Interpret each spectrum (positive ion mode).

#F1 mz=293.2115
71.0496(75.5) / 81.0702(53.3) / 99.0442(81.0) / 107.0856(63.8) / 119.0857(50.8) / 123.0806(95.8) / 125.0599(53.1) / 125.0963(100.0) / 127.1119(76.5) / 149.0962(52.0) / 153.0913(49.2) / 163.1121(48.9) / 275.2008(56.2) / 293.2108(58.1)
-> Ion formula C18H29O3+; adduct and structure open. Estimated probability 1.00. Eluted at 191 s.
Assigned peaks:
293.2108: precursor
275.2008: C18H27O2+ (loss of H2O)
163.1121: C11H15O+
153.0913: C9H13O2+
149.0962: C10H13O+
127.1119: C8H15O+
125.0963: C8H13O+
125.0599: C7H9O2+
123.0806: C8H11O+
119.0857: C9H11+
107.0856: C8H11+
99.0442: C5H7O2+
81.0702: C6H9+
71.0496: C4H7O+

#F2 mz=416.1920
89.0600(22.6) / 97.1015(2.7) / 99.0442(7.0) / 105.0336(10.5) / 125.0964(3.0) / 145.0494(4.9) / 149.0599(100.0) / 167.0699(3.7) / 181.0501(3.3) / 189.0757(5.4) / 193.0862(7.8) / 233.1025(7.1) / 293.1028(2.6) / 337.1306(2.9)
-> Likely formula C19H26O9 ([M+NH4]+, ion C19H30NO9+). Likely class: Benzene and substituted derivatives. Estimated probability 0.97. Eluted at 222 s.
Assigned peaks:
233.1025: C10H17O6+
193.0862: C11H13O3+
189.0757: C8H13O5+
149.0599: C9H9O2+
145.0494: C6H9O4+
105.0336: C7H5O+
99.0442: C5H7O2+
89.0600: C4H9O2+
Candidates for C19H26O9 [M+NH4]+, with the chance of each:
O=C(CCC(=O)OCCOCCOC(=O)c1ccccc1)OCCOCCO (in silico) 0.21
other 0.79

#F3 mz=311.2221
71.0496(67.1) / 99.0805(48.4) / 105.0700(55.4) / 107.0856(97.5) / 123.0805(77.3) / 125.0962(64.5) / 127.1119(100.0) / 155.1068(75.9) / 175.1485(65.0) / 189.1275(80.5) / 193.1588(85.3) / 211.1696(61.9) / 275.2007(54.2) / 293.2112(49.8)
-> Ion formula C18H31O4+; adduct and structure open. Estimated probability 1.00. Eluted at 206 s.
Assigned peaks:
293.2112: C18H29O3+ (loss of H2O)
275.2007: C18H27O2+ (loss of 2 H2O)
211.1696: C13H23O2+
193.1588: C13H21O+
175.1485: C13H19+
155.1068: C9H15O2+
127.1119: C8H15O+
125.0962: C8H13O+
123.0805: C8H11O+
107.0856: C8H11+
105.0700: C8H9+
99.0805: C6H11O+
71.0496: C4H7O+

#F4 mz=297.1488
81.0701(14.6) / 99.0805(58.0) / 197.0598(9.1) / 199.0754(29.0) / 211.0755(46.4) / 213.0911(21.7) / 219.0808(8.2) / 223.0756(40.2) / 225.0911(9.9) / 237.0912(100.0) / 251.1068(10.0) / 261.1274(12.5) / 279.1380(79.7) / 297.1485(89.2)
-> Ion formula C19H21O3+; adduct and structure open. Estimated probability 1.00. Eluted at 187 s.
Assigned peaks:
297.1485: precursor
279.1380: C19H19O2+ (loss of H2O)
261.1274: C19H17O+ (loss of 2 H2O)
251.1068: C17H15O2+ (loss of C2H6O)
237.0912: C16H13O2+ (loss of C3H8O)
225.0911: C15H13O2+ (loss of C4H8O)
223.0756: C15H11O2+ (loss of C4H10O)
219.0808: C16H11O+ (loss of C3H10O2)
213.0911: C14H13O2+ (loss of C5H8O)
211.0755: C14H11O2+ (loss of C5H10O)
199.0754: C13H11O2+ (loss of C6H10O)
197.0598: C13H9O2+
99.0805: C6H11O+
81.0701: C6H9+

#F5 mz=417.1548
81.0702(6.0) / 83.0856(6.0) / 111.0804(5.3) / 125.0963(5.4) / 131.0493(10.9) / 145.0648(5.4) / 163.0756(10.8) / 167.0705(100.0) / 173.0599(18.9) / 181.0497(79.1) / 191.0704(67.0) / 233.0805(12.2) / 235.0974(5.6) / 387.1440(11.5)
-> Ion formula C22H25O8+; adduct and structure open. Likely class: Furanoid lignans. Estimated probability 1.00. Eluted at 213 s.
Assigned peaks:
387.1440: C21H23O7+ (loss of CH2O)
235.0974: C13H15O4+
233.0805: C13H13O4+
191.0704: C11H11O3+
181.0497: C9H9O4+
173.0599: C11H9O2+
167.0705: C9H11O3+
163.0756: C10H11O2+
145.0648: C10H9O+
131.0493: C9H7O+
125.0963: C8H13O+
111.0804: C7H11O+
83.0856: C6H11+
81.0702: C6H9+

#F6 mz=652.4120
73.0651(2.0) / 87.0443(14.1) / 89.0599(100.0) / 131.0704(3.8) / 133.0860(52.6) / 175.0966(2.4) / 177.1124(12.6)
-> Level 3: C28H58O15 | [M+NH4]+ | HO-PEG14-OH or isomer | OCCOCCOCCOCCOCCOCCOCCOCCOCCOCCOCCOCCOCCOCCO. Eluted at 170 s.
Assigned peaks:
177.1124: C8H17O4+
175.0966: C8H15O4+
133.0860: C6H13O3+
131.0704: C6H11O3+
89.0599: C4H9O2+
87.0443: C4H7O2+
73.0651: C4H9O+

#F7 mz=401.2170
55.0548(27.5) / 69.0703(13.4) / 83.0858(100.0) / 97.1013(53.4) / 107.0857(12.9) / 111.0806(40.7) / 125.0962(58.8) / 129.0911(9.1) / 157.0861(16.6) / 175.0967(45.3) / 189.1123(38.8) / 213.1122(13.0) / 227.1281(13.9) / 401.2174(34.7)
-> Tentative composition C20H33O8+. Estimated probability 0.70. Eluted at 226 s.
Assigned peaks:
401.2174: precursor
227.1281: C12H19O4+
213.1122: C11H17O4+
189.1123: C9H17O4+
175.0967: C8H15O4+
157.0861: C8H13O3+
129.0911: C7H13O2+
125.0962: C8H13O+
111.0806: C7H11O+
107.0857: C8H11+
97.1013: C7H13+
83.0858: C6H11+
69.0703: C5H9+
55.0548: C4H7+

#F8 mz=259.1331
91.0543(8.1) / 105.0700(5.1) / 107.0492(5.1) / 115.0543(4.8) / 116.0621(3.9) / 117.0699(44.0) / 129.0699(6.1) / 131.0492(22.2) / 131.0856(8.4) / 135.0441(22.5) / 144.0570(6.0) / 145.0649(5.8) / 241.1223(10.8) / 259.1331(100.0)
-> Ion formula C16H19O3+; adduct and structure open. Estimated probability 1.00. Eluted at 217 s.
Assigned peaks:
259.1331: precursor
241.1223: C16H17O2+ (loss of H2O)
145.0649: C10H9O+
144.0570: C10H8O+•
135.0441: C8H7O2+
131.0856: C10H11+
131.0492: C9H7O+
129.0699: C10H9+
117.0699: C9H9+
115.0543: C9H7+
107.0492: C7H7O+
105.0700: C8H9+
91.0543: C7H7+

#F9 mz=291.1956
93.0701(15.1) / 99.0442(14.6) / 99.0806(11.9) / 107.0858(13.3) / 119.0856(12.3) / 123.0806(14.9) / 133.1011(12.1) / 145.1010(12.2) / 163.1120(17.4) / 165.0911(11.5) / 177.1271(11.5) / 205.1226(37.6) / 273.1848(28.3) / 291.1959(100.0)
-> Ion formula C18H27O3+; adduct and structure open. Estimated probability 1.00. Eluted at 224 s.
Assigned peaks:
291.1959: precursor
273.1848: C18H25O2+ (loss of H2O)
205.1226: C13H17O2+ (loss of C5H10O)
177.1271: C12H17O+
165.0911: C10H13O2+
163.1120: C11H15O+
145.1010: C11H13+
133.1011: C10H13+
123.0806: C8H11O+
119.0856: C9H11+
107.0858: C8H11+
99.0806: C6H11O+
99.0442: C5H7O2+
93.0701: C7H9+

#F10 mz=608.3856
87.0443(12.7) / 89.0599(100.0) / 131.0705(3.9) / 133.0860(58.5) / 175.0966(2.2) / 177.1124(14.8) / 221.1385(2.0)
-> [M+NH4]+ of C26H54O14. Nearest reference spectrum HO-PEG13-OH, OCCOCCOCCOCCOCCOCCOCCOCCOCCOCCOCCOCCOCCO; the fit is partial, so an isomer is as likely. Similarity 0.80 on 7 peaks. Eluted at 166 s.
Assigned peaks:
221.1385: C10H21O5+
177.1124: C8H17O4+
133.0860: C6H13O3+
89.0599: C4H9O2+
87.0443: C4H7O2+

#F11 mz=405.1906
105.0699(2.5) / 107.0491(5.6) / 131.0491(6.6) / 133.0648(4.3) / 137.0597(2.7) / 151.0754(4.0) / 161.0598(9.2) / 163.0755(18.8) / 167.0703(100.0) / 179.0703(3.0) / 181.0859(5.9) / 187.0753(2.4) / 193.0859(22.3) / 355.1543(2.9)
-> Ion formula C22H29O7+; adduct and structure open. Estimated probability 1.00. Eluted at 171 s.
Assigned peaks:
193.0859: C11H13O3+
181.0859: C10H13O3+
167.0703: C9H11O3+
163.0755: C10H11O2+
161.0598: C10H9O2+
133.0648: C9H9O+
131.0491: C9H7O+
107.0491: C7H7O+

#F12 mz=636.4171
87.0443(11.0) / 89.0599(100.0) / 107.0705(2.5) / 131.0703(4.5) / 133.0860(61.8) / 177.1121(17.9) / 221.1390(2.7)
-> Likely formula C28H58O14 ([M+NH4]+, ion C28H62NO14+). Likely class: Organooxygen compounds. Estimated probability 0.94. Eluted at 167 s.
Assigned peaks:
177.1121: C8H17O4+
133.0860: C6H13O3+
131.0703: C6H11O3+
89.0599: C4H9O2+
87.0443: C4H7O2+
Candidates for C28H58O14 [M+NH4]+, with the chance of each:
CCOCCOCCOCCOCCOCCOCCOCCOCCOCCOCCOCCOCCOCCO 0.19
OCCOCCOCCOCCOCCOCCOCCCCOCCOCCOCCOCCOCCOCCO (in silico) 0.13
other 0.68

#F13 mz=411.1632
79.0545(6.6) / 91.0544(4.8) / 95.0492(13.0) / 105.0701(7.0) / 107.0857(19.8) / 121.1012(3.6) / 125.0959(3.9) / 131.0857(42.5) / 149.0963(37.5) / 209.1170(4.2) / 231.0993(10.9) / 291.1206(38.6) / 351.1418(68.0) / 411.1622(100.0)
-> Likely formula C18H28O9 ([M+Na]+, ion C18H28NaO9+). Estimated probability 0.95. Eluted at 215 s.
Assigned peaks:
411.1622: precursor
351.1418: C16H24NaO7+ (loss of C2H4O2)
291.1206: C14H20NaO5+
231.0993: C12H16NaO3+
209.1170: C12H17O3+
149.0963: C10H13O+
131.0857: C10H11+
125.0959: C8H13O+
121.1012: C9H13+
107.0857: C8H11+
105.0701: C8H9+
95.0492: C6H7O+
91.0544: C7H7+
79.0545: C6H7+

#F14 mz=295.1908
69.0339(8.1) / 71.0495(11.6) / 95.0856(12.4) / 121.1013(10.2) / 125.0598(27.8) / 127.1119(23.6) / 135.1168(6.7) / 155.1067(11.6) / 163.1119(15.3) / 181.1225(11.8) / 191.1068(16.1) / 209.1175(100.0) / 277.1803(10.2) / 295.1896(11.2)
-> Likely formula C17H26O4 ([M+H]+, ion C17H27O4+). Estimated probability 0.87. Eluted at 209 s.
Assigned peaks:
295.1896: precursor
277.1803: C17H25O3+ (loss of H2O)
209.1175: C12H17O3+ (loss of C5H10O)
191.1068: C12H15O2+
181.1225: C11H17O2+
163.1119: C11H15O+
155.1067: C9H15O2+
135.1168: C10H15+
127.1119: C8H15O+
125.0598: C7H9O2+
121.1013: C9H13+
95.0856: C7H11+
71.0495: C4H7O+
69.0339: C4H5O+

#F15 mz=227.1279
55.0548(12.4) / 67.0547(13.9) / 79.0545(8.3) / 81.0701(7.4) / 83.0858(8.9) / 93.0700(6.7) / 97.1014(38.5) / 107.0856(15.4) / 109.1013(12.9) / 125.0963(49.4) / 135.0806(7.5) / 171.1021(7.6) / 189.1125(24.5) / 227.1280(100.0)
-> Ion formula C12H19O4+; adduct and structure open. Estimated probability 1.00. Eluted at 229 s.
Assigned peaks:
227.1280: precursor
189.1125: C9H17O4+ (loss of C3H2)
171.1021: C9H15O3+ (loss of C3H4O)
135.0806: C9H11O+ (loss of C3H8O3)
125.0963: C8H13O+
109.1013: C8H13+
107.0856: C8H11+
97.1014: C7H13+
93.0700: C7H9+
83.0858: C6H11+
81.0701: C6H9+
79.0545: C6H7+
67.0547: C5H7+
55.0548: C4H7+

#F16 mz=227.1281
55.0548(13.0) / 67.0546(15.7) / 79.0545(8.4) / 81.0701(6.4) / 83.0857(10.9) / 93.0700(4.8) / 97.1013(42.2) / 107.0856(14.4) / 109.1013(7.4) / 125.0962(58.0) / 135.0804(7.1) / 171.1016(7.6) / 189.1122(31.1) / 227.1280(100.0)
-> Ion formula C12H19O4+; adduct and structure open. Possibly formed in the source. Estimated probability 1.00. Eluted at 169 s.
Assigned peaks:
227.1280: precursor
189.1122: C9H17O4+ (loss of C3H2)
171.1016: C9H15O3+ (loss of C3H4O)
135.0804: C9H11O+ (loss of C3H8O3)
125.0962: C8H13O+
109.1013: C8H13+
107.0856: C8H11+
97.1013: C7H13+
93.0700: C7H9+
83.0857: C6H11+
81.0701: C6H9+
79.0545: C6H7+
67.0546: C5H7+
55.0548: C4H7+

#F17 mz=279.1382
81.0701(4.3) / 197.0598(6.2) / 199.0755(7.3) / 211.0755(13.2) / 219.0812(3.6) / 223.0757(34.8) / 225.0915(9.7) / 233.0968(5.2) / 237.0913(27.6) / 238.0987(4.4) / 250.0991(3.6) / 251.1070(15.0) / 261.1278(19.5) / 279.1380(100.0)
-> Ion formula C19H19O2+; adduct and structure open. Estimated probability 1.00. Eluted at 187 s.
Assigned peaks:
279.1380: precursor
261.1278: C19H17O+ (loss of H2O)
251.1070: C17H15O2+ (loss of C2H4)
250.0991: C17H14O2+•
238.0987: C16H14O2+•
237.0913: C16H13O2+ (loss of C3H6)
233.0968: C17H13O+ (loss of C2H6O)
225.0915: C15H13O2+ (loss of C4H6)
223.0757: C15H11O2+ (loss of C4H8)
219.0812: C16H11O+ (loss of C3H8O)
211.0755: C14H11O2+ (loss of C5H8)
199.0755: C13H11O2+ (loss of C6H8)
197.0598: C13H9O2+ (loss of C6H10)
81.0701: C6H9+

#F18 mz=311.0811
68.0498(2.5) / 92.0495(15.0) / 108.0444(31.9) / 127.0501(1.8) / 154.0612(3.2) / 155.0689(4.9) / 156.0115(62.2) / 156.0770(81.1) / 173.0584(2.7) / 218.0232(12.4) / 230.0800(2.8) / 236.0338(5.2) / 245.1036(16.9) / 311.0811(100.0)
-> [M+H]+, C12H14N4O4S, COc1nc(NS(=O)(=O)c2ccc(N)cc2)cc(OC)n1, Sulfadimethoxine [level 2]. (Benzenoids > Benzene and substituted derivatives). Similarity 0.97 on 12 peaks. Eluted at 194 s.
Assigned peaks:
311.0811: precursor
245.1036: C12H13N4O2+ (loss of H2O2S)
218.0232: C6H8N3O4S+ from *S(=O)(=O)Nc1cc(OC)nc(OC)n1
156.0770: C6H10N3O2+ from *Nc1cc(OC)nc(OC)n1
156.0115: C6H6NO2S+ from *S(=O)(=O)c1ccc(N)cc1
154.0612: C6H8N3O2+ from *Nc1cc(OC)nc(OC)n1
127.0501: C5H7N2O2+
108.0444: C6H6NO+
92.0495: C6H6N+ from *c1ccc(N)cc1

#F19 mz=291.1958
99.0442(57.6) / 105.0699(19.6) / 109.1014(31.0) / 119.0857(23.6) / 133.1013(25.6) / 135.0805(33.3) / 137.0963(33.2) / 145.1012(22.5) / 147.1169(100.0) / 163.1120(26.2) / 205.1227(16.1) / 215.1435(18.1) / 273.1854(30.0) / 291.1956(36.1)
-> Likely formula C18H26O3 ([M+H]+, ion C18H27O3+). Estimated probability 0.80. Eluted at 200 s.
Assigned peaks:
291.1956: precursor
273.1854: C18H25O2+ (loss of H2O)
215.1435: C15H19O+ (loss of C3H8O2)
205.1227: C13H17O2+ (loss of C5H10O)
163.1120: C11H15O+
147.1169: C11H15+
145.1012: C11H13+
137.0963: C9H13O+
135.0805: C9H11O+
133.1013: C10H13+
119.0857: C9H11+
109.1014: C8H13+
105.0699: C8H9+
99.0442: C5H7O2+

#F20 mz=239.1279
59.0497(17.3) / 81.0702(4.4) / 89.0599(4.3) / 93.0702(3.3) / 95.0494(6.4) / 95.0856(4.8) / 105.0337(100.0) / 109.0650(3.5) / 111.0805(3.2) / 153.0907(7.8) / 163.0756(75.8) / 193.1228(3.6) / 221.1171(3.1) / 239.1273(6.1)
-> Likely formula C13H18O4 ([M+H]+, ion C13H19O4+). Likely class: Benzene and substituted derivatives. Estimated probability 0.96. Eluted at 223 s.
Assigned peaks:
239.1273: precursor
163.0756: C10H11O2+ (loss of C3H8O2)
153.0907: C9H13O2+ (loss of C4H6O2)
105.0337: C7H5O+
95.0856: C7H11+
95.0494: C6H7O+
89.0599: C4H9O2+
81.0702: C6H9+
59.0497: C3H7O+
Candidates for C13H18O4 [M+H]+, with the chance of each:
1-(2-hydroxypropoxy)propan-2-yl benzoate, CC(O)COCC(C)OC(=O)c1ccccc1 0.10
other 0.90

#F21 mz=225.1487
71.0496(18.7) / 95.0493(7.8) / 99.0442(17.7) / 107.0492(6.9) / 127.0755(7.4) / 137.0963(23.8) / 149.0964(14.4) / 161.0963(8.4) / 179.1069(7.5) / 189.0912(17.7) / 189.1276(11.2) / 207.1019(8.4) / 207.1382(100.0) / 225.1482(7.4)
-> Likely formula C13H20O3 ([M+H]+, ion C13H21O3+). Estimated probability 0.93. Eluted at 172 s.
Assigned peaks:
225.1482: precursor
207.1382: C13H19O2+ (loss of H2O)
189.1276: C13H17O+ (loss of 2 H2O)
179.1069: C11H15O2+ (loss of C2H6O)
161.0963: C11H13O+ (loss of C2H8O2)
149.0964: C10H13O+ (loss of C3H8O2)
137.0963: C9H13O+ (loss of C4H8O2)
127.0755: C7H11O2+ (loss of C6H10O)
107.0492: C7H7O+
99.0442: C5H7O2+
95.0493: C6H7O+
71.0496: C4H7O+

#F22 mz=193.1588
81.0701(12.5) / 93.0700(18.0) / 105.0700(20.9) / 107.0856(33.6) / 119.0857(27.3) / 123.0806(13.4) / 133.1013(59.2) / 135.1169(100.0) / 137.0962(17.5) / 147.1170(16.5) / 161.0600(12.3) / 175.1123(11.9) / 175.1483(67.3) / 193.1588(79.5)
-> Likely formula C13H20O ([M+H]+, ion C13H21O+). Estimated probability 0.78. Eluted at 217 s.
Assigned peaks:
193.1588: precursor
175.1483: C13H19+ (loss of H2O)
147.1170: C11H15+ (loss of C2H6O)
137.0962: C9H13O+ (loss of C4H8)
135.1169: C10H15+ (loss of C3H6O)
133.1013: C10H13+ (loss of C3H8O)
123.0806: C8H11O+ (loss of C5H10)
119.0857: C9H11+ (loss of C4H10O)
107.0856: C8H11+ (loss of C5H10O)
105.0700: C8H9+ (loss of C5H12O)
93.0700: C7H9+
81.0701: C6H9+
Candidates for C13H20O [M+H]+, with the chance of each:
Ionone, CC(=O)C=CC1C(C)=CCCC1(C)C 0.10
1-(3-methyl-6-prop-1-en-2-ylcyclohex-2-en-1-yl)propan-2-one, C=C(C)C1CCC(C)=CC1CC(C)=O 0.05
pseudoionone, CC(=O)C=CC=C(C)CCC=C(C)C 0.04
other 0.81

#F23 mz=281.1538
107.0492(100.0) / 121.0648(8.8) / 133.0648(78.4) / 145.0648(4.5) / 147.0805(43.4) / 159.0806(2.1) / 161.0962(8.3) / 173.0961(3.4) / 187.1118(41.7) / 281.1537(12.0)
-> Ion formula C19H21O2+; adduct and structure open. Estimated probability 0.98. Eluted at 179 s.
Assigned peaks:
281.1537: precursor
187.1118: C13H15O+ (loss of C6H6O)
161.0962: C11H13O+
147.0805: C10H11O+
145.0648: C10H9O+
133.0648: C9H9O+
121.0648: C8H9O+
107.0492: C7H7O+

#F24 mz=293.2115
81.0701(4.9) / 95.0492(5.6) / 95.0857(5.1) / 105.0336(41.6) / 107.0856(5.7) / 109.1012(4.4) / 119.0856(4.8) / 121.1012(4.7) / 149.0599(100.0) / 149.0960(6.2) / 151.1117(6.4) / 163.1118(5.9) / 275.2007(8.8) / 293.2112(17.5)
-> Ion formula C18H29O3+; adduct and structure open. Estimated probability 1.00. Eluted at 220 s.
Assigned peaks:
293.2112: precursor
275.2007: C18H27O2+ (loss of H2O)
163.1118: C11H15O+
151.1117: C10H15O+
149.0960: C10H13O+
149.0599: C9H9O2+
121.1012: C9H13+
119.0856: C9H11+
109.1012: C8H13+
107.0856: C8H11+
105.0336: C7H5O+
95.0857: C7H11+
95.0492: C6H7O+
81.0701: C6H9+

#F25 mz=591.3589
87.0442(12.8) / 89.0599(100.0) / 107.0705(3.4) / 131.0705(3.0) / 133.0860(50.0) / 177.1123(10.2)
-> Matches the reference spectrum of HO-PEG13-OH. Formula C26H54O14, ion [M+H]+, structure OCCOCCOCCOCCOCCOCCOCCOCCOCCOCCOCCOCCOCCO. Eluted at 167 s.
Assigned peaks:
177.1123: C8H17O4+ from *CCOCCOCCOCCO
133.0860: C6H13O3+ from *CCOCCOCCO
131.0705: C6H11O3+
89.0599: C4H9O2+ from *CCOCCO
87.0442: C4H7O2+

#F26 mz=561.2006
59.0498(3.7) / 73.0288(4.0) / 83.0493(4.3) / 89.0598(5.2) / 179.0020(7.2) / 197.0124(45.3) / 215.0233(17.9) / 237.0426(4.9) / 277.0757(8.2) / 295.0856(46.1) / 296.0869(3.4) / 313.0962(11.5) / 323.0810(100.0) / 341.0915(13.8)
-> Unassigned. Eluted at 228 s.

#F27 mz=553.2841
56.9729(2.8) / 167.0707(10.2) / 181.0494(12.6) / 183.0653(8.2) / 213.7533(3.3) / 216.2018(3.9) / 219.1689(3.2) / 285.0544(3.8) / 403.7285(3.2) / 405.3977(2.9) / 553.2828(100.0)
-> No annotation. Eluted at 172 s.

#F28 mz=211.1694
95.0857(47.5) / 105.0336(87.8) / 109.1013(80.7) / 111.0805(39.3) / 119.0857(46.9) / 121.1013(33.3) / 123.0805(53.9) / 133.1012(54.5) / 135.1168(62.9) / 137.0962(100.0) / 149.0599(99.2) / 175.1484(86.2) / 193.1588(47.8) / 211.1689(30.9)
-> Likely formula C13H22O2 ([M+H]+, ion C13H23O2+). Estimated probability 0.92. Eluted at 182 s.
Assigned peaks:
211.1689: precursor
193.1588: C13H21O+ (loss of H2O)
175.1484: C13H19+ (loss of 2 H2O)
137.0962: C9H13O+ (loss of C4H10O)
135.1168: C10H15+ (loss of C3H8O2)
133.1012: C10H13+ (loss of C3H10O2)
123.0805: C8H11O+ (loss of C5H12O)
121.1013: C9H13+ (loss of C4H10O2)
111.0805: C7H11O+
109.1013: C8H13+
95.0857: C7H11+

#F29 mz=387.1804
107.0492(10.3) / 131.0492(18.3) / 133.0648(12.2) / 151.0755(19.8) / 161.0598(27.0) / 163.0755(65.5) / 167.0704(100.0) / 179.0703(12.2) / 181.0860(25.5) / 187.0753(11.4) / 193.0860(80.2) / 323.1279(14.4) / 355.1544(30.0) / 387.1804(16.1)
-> Ion formula C22H27O6+; adduct and structure open. Estimated probability 0.95. Eluted at 171 s.
Assigned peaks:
387.1804: precursor
355.1544: C21H23O5+ (loss of CH4O)
323.1279: C20H19O4+ (loss of C2H8O2)
193.0860: C11H13O3+
187.0753: C12H11O2+
181.0860: C10H13O3+
179.0703: C10H11O3+
167.0704: C9H11O3+
163.0755: C10H11O2+
161.0598: C10H9O2+
151.0755: C9H11O2+
133.0648: C9H9O+
131.0492: C9H7O+
107.0492: C7H7O+

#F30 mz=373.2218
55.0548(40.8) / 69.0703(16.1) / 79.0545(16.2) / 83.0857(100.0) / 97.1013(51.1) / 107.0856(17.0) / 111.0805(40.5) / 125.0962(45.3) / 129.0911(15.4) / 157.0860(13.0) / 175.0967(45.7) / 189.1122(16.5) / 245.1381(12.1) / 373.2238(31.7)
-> Tentative composition C19H33O7+. Estimated probability 0.88. Eluted at 217 s.
Assigned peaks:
373.2238: precursor
245.1381: C12H21O5+
189.1122: C9H17O4+
175.0967: C8H15O4+
157.0860: C8H13O3+
129.0911: C7H13O2+
125.0962: C8H13O+
111.0805: C7H11O+
107.0856: C8H11+
97.1013: C7H13+
83.0857: C6H11+
79.0545: C6H7+
69.0703: C5H9+
55.0548: C4H7+

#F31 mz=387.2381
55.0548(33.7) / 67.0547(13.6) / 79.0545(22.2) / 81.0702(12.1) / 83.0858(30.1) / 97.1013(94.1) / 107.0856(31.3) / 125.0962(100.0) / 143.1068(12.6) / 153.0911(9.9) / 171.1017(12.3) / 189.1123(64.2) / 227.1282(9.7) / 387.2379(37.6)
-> Ion formula C20H35O7+; adduct and structure open. Estimated probability 1.00. Eluted at 229 s.
Assigned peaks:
387.2379: precursor
227.1282: C12H19O4+
189.1123: C9H17O4+
171.1017: C9H15O3+
153.0911: C9H13O2+
143.1068: C8H15O2+
125.0962: C8H13O+
107.0856: C8H11+
97.1013: C7H13+
83.0858: C6H11+
81.0702: C6H9+
79.0545: C6H7+
67.0547: C5H7+
55.0548: C4H7+

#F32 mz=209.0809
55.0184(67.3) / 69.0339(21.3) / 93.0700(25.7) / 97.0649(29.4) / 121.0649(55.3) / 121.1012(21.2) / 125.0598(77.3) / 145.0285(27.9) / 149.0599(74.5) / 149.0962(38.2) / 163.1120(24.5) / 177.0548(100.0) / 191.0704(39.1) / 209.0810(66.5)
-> Ion formula C11H13O4+; adduct and structure open. Estimated probability 1.00. Eluted at 175 s.
Assigned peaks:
209.0810: precursor
191.0704: C11H11O3+ (loss of H2O)
177.0548: C10H9O3+ (loss of CH4O)
149.0599: C9H9O2+ (loss of C2H4O2)
145.0285: C9H5O2+ (loss of C2H8O2)
125.0598: C7H9O2+ (loss of C4H4O2)
121.1012: C9H13+ (loss of C2O4)
121.0649: C8H9O+ (loss of C3H4O3)
97.0649: C6H9O+
93.0700: C7H9+
69.0339: C4H5O+
55.0184: C3H3O+

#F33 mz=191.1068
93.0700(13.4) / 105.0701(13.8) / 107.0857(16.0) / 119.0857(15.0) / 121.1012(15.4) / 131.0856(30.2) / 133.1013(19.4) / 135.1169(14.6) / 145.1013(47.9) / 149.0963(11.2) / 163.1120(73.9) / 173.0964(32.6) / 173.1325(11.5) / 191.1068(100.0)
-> Ion formula C12H15O2+; adduct and structure open. Estimated probability 1.00. Eluted at 189 s.
Assigned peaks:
191.1068: precursor
173.0964: C12H13O+ (loss of H2O)
163.1120: C11H15O+ (loss of CO)
149.0963: C10H13O+ (loss of C2H2O)
145.1013: C11H13+ (loss of CH2O2)
135.1169: C10H15+ (loss of C2O2)
133.1013: C10H13+ (loss of C2H2O2)
131.0856: C10H11+ (loss of C2H4O2)
121.1012: C9H13+ (loss of C3H2O2)
119.0857: C9H11+ (loss of C3H4O2)
107.0857: C8H11+ (loss of C4H4O2)
105.0701: C8H9+ (loss of C4H6O2)
93.0700: C7H9+ (loss of C5H6O2)
Candidates, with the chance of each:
CCC=Cc1oc(O)c2c1CCC=C2 as [M+H]+ 0.09
O=C1CC2CCC(=O)C2CC=CCCO1 as [M+H-H2O]+ 0.05
O=C(O)CCCCCCC1=CC=CC1=O as [M+H-H2O]+ (in silico) 0.04
other 0.82

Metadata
Sample origin: Homo sapiens
Mass spectrometer: Q Exactive
Study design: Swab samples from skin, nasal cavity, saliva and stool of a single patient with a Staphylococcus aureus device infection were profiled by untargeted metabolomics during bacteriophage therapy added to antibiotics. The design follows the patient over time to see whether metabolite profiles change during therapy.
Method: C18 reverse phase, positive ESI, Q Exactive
Clinical group: Staphylococcus aureus device infection
Extract: ethanol-water (1:1)
Treatment: bacteriophage therapy with antibiotics
Material: skin swab
Time: day 3
Study: Bacteriophage
